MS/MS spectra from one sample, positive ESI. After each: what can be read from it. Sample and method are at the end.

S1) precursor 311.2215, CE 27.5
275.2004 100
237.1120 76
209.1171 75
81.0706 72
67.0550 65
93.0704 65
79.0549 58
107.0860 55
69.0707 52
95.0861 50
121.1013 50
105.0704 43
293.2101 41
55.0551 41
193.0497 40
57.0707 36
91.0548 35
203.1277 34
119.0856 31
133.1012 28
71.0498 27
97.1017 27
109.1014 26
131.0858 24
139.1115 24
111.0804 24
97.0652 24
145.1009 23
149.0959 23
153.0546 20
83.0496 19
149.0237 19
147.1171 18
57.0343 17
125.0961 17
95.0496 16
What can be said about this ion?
Fragment formulas: 275.2004 C18H27O2+, 209.1171 C12H17O3+, 93.0704 C7H9+, 81.0706 C6H9+, 79.0549 C6H7+, 67.0550 C5H7+. Ion formula C18H31O4+; adduct and structure open. (p = 0.99).

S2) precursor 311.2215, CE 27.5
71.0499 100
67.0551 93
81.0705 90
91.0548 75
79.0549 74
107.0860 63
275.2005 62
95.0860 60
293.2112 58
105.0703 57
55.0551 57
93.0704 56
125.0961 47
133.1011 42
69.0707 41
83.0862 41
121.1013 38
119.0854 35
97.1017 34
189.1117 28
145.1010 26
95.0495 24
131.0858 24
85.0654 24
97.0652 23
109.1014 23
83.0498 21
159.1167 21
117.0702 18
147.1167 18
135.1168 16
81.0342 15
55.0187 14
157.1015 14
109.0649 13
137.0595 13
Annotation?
Assigned ions: 71.0499 C4H7O+, 67.0551 C5H7+. Ion formula C18H31O4+; adduct and structure open. (p = 1.00).
Candidates for C18H30O4 [M+H]+, with the chance of each: Sterebin A, CC(=O)C=CC1C(C)(O)C(O)C(O)C2C(C)(C)CCCC21C (0.24) | other (0.76)

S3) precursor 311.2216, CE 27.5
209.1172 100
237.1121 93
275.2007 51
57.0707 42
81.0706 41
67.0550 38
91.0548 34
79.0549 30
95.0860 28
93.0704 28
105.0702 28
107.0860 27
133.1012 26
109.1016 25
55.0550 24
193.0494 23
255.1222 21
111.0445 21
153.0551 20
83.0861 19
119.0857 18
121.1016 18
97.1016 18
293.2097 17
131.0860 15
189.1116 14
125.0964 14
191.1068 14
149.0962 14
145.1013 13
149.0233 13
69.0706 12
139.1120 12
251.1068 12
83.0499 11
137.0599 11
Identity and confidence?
Main product ions: 275.2007 C18H27O2+, 209.1172 C12H17O3+. Ion formula C18H31O4+; adduct and structure open. (p = 0.99).

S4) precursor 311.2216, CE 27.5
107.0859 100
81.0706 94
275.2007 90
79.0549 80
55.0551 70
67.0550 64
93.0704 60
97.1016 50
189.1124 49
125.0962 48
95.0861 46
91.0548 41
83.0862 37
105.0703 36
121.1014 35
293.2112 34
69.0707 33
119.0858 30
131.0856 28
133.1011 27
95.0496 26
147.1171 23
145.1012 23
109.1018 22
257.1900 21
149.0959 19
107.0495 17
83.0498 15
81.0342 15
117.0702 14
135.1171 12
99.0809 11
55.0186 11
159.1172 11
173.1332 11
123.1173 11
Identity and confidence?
Fragment formulas: 275.2007 C18H27O2+, 107.0859 C8H11+, 81.0706 C6H9+. Ion formula C18H31O4+; adduct and structure open. Class: Fatty Acyls. (p = 1.00).

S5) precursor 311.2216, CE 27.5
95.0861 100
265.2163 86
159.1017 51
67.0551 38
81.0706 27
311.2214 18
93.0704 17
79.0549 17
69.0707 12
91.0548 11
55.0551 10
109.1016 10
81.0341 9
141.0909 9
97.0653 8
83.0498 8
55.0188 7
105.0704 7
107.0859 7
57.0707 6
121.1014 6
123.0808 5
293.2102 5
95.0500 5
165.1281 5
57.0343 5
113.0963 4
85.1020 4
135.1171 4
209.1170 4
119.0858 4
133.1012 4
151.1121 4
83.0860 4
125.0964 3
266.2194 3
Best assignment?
Fragment formulas: 265.2163 C17H29O2+, 95.0861 C7H11+. Ion formula C18H31O4+; adduct and structure open. (p = 1.00).

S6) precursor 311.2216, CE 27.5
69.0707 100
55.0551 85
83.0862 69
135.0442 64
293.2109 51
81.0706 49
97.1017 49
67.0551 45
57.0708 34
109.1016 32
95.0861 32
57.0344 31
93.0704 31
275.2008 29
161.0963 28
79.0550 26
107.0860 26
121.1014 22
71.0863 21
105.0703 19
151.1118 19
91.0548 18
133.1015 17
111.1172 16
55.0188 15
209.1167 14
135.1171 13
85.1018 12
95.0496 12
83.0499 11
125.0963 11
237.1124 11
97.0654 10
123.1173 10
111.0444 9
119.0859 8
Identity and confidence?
Assigned ions: 135.0442 C8H7O2+, 83.0862 C6H11+, 69.0707 C5H9+, 55.0551 C4H7+. Ion formula C18H31O4+; adduct and structure open. (p = 1.00).

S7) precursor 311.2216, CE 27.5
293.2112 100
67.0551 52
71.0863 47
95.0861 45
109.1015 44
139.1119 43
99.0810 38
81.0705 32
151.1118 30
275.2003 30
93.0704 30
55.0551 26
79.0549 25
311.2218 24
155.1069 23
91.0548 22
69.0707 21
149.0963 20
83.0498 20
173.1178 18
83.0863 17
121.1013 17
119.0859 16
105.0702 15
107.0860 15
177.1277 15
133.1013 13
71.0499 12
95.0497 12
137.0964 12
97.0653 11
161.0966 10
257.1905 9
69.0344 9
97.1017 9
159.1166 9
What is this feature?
Ion formula C18H31O4+; adduct and structure open. (p = 1.00).

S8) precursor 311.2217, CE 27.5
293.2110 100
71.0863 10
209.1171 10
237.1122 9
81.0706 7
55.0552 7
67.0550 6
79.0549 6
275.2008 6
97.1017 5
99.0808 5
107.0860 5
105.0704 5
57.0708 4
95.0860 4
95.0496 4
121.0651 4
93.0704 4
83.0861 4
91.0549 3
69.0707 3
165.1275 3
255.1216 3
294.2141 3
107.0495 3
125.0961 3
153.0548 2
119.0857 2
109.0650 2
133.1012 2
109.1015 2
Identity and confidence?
Fragment formulas: 293.2110 C18H29O3+, 209.1171 C12H17O3+, 71.0863 C5H11+. Ion formula C18H31O4+; adduct and structure open. (p = 1.00).

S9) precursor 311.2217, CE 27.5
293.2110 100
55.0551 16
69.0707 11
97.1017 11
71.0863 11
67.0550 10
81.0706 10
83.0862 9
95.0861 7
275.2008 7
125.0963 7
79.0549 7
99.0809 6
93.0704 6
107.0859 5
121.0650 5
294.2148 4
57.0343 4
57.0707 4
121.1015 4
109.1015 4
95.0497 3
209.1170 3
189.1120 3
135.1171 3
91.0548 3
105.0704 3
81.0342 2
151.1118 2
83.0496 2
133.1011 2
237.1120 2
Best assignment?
Fragments: 293.2110 C18H29O3+, 55.0551 C4H7+. Likely formula C18H30O4 ([M+H]+, ion C18H31O4+). (p = 0.84).

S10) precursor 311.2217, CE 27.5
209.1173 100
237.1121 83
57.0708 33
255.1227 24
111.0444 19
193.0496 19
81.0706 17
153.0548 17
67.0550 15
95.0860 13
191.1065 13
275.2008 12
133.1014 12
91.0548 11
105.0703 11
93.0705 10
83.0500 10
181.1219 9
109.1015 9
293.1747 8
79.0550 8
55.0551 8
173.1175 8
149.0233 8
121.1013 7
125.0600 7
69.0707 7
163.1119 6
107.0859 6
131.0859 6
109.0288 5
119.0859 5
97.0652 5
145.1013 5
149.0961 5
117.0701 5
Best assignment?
Assigned ions: 209.1173 C12H17O3+, 111.0444 C6H7O2+, 57.0708 C4H9+. Ion formula C18H31O4+; adduct and structure open. (p = 0.99).

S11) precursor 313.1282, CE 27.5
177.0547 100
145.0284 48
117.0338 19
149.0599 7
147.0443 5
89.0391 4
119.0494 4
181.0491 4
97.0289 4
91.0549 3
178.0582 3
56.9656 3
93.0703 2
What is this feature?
Assigned ions: 177.0547 C10H9O3+, 145.0284 C9H5O2+. Likely formula C15H20O7 ([M+H]+, ion C15H21O7+). (p = 0.95).

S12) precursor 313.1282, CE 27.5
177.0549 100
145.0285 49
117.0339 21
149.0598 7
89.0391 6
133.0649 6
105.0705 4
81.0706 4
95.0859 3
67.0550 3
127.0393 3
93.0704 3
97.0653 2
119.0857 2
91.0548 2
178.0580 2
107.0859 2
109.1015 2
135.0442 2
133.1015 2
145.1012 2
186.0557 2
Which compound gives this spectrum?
Fragments: 177.0549 C10H9O3+, 145.0285 C9H5O2+, 117.0339 C8H5O+. Likely formula C15H20O7 ([M+H]+, ion C15H21O7+). (p = 0.94).

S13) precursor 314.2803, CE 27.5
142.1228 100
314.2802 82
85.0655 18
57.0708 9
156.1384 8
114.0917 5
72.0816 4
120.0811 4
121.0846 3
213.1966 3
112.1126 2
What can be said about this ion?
Likely formula C17H35N3O2 ([M+H]+, ion C17H36N3O2+). (p = 0.93).

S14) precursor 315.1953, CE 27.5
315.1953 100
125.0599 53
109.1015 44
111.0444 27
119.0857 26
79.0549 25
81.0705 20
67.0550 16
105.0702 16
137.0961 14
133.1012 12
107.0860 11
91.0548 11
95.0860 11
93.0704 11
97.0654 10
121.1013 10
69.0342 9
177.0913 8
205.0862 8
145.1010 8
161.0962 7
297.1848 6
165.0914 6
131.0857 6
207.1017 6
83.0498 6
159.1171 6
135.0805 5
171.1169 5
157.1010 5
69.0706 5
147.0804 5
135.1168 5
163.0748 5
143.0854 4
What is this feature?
Fragment formulas: 125.0599 C7H9O2+, 109.1015 C8H13+. Ion formula C20H27O3+; adduct and structure open. (p = 1.00).
Candidates, with the chance of each: 4-Oxoretinoic acid, CC(C=CC1=C(C)C(=O)CCC1(C)C)=CC=CC(C)=CC(=O)O as [M+H]+ (0.46) | CC(=CC1CC(C)=CC(=O)O1)CCCC(C)C1=CC(=O)C(C)(C)O1 as [M+H-H2O]+ (0.05) | other (0.49)

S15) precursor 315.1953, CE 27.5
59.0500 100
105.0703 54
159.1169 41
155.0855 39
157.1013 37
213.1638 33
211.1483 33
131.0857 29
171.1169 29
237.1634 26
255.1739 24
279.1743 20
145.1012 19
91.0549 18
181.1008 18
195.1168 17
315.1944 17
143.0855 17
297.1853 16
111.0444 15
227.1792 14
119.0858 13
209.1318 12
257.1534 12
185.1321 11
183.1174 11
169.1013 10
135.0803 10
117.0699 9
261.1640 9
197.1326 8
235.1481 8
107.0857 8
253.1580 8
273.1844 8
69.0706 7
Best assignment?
Peaks explained: 105.0703 C8H9+, 59.0500 C3H7O+. Ion formula C20H27O3+; adduct and structure open. (p = 1.00).

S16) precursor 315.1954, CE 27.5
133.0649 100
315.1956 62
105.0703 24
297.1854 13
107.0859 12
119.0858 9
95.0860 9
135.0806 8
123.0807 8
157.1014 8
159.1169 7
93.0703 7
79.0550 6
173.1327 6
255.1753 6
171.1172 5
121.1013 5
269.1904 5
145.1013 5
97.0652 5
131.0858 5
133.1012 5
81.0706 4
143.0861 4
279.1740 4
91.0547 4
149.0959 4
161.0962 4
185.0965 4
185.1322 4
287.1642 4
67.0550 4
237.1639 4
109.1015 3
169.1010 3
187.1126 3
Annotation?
Fragment formulas: 133.0649 C9H9O+, 105.0703 C8H9+. Ion formula C20H27O3+; adduct and structure open. (p = 1.00).

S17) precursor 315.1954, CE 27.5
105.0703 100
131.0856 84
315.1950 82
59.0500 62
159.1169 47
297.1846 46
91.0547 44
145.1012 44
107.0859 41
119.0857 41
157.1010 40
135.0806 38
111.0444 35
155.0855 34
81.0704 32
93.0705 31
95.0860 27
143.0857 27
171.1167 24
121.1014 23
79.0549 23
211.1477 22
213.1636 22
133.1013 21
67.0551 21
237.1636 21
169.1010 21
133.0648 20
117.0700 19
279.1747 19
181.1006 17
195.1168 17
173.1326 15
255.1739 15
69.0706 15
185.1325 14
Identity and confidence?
Main product ions: 131.0856 C10H11+, 105.0703 C8H9+, 59.0500 C3H7O+. Ion formula C20H27O3+; adduct and structure open. (p = 1.00).

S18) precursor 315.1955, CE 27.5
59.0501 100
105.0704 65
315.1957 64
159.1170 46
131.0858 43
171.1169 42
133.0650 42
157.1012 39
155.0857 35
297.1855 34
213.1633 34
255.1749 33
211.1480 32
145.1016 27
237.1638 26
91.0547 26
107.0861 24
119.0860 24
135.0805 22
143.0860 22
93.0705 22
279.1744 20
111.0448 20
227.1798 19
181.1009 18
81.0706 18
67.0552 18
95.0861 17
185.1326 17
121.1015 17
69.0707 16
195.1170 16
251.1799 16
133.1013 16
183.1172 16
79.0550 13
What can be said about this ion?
Assigned ions: 159.1170 C12H15+, 105.0704 C8H9+, 59.0501 C3H7O+. Ion formula C20H27O3+; adduct and structure open. (p = 1.00).

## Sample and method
Study organism: Solidago canadensis
MS platform: Q Exactive
Study: Reference metabolome of Solidago canadensis, several tissues, redundant spectra removed
